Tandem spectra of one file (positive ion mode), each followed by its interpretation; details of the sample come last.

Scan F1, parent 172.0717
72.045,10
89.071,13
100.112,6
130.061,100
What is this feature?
Likely formula C6H9N3O3 ([M+H]+, ion C6H10N3O3+). Confidence 0.91. RT 6.9 min.
Chance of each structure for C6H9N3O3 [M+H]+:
  0.11 1-[2-(nitromethylidene)imidazolidin-1-yl]ethanone, CC(=O)N1CCNC1=C[N+](=O)[O-]
  0.89 not listed
Assigned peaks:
  72.045 C3H6NO+
  89.071 C3H9N2O+
  130.061 C4H8N3O2+

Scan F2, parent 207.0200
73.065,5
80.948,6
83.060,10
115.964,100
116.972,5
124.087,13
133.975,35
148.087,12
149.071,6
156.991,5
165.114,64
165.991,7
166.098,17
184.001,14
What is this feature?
Not annotated. RT 7.0 min.

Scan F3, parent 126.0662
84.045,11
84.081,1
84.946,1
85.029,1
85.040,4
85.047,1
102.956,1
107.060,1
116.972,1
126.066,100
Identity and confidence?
The ion is C5H8N3O+. Class: Diazines. Confidence 1.00. RT 7.0 min.
Assigned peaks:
  84.045 C4H6NO+
  85.040 C3H5N2O+
  126.066 precursor

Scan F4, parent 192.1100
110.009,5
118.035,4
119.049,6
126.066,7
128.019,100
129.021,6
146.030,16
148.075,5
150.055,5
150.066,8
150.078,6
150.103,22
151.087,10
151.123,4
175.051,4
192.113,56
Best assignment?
No confident match or formula. RT 7.0 min.

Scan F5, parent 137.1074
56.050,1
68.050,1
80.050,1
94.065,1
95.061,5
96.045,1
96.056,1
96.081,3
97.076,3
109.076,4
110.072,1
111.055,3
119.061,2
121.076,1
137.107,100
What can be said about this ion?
The ion is C8H13N2+. Confidence 1.00. RT 7.2 min.
Assigned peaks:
  56.050 C3H6N+
  68.050 C4H6N+
  80.050 C5H6N+
  94.065 C6H8N+
  95.061 C5H7N2+
  96.081 C6H10N+
  97.076 C5H9N2+
  109.076 C6H9N2+
  121.076 C7H9N2+
  137.107 precursor

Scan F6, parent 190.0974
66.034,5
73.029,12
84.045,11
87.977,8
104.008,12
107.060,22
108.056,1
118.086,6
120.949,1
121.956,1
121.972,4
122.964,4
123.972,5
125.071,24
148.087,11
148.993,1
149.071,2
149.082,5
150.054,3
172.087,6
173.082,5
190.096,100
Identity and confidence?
The ion is C10H12N3O+. Confidence 0.99. RT 7.2 min.
Chance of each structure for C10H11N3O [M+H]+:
  0.12 Cc1cc(C)n2c(=O)cc(C)nc2n1 (in silico)
  0.88 not listed
Assigned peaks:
  66.034 C4H4N+
  84.045 C4H6NO+
  107.060 C6H7N2+
  108.056 C5H6N3+
  125.071 C6H9N2O+
  148.087 C8H10N3+
  149.071 C8H9N2O+
  172.087 C10H10N3+
  190.096 precursor

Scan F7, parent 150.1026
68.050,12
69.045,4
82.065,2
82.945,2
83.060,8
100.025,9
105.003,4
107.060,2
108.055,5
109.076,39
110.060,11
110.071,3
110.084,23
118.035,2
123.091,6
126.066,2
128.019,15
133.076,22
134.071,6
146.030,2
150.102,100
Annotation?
The ion is C8H12N3+. Confidence 0.99. RT 7.2 min.
Assigned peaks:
  68.050 C4H6N+
  69.045 C3H5N2+
  82.065 C5H8N+
  83.060 C4H7N2+
  107.060 C6H7N2+
  108.055 C5H6N3+
  109.076 C6H9N2+
  110.071 C5H8N3+
  123.091 C7H11N2+
  133.076 C8H9N2+
  134.071 C7H8N3+
  150.102 precursor

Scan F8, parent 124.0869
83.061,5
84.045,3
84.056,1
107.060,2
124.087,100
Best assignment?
The ion is C6H10N3+. Class: Diazines. Confidence 1.00. RT 7.3 min.
Assigned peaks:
  83.061 C4H7N2+
  84.056 C3H6N3+
  107.060 C6H7N2+
  124.087 precursor

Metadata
Source given for the study: environmental samples
Instrument: Q Exactive
Preparation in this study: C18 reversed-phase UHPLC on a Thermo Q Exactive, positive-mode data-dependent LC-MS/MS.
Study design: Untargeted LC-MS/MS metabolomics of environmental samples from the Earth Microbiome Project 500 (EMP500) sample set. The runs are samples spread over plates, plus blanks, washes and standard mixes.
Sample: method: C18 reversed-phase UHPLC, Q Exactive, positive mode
Title: EMP 500 Metabolomics
Keywords: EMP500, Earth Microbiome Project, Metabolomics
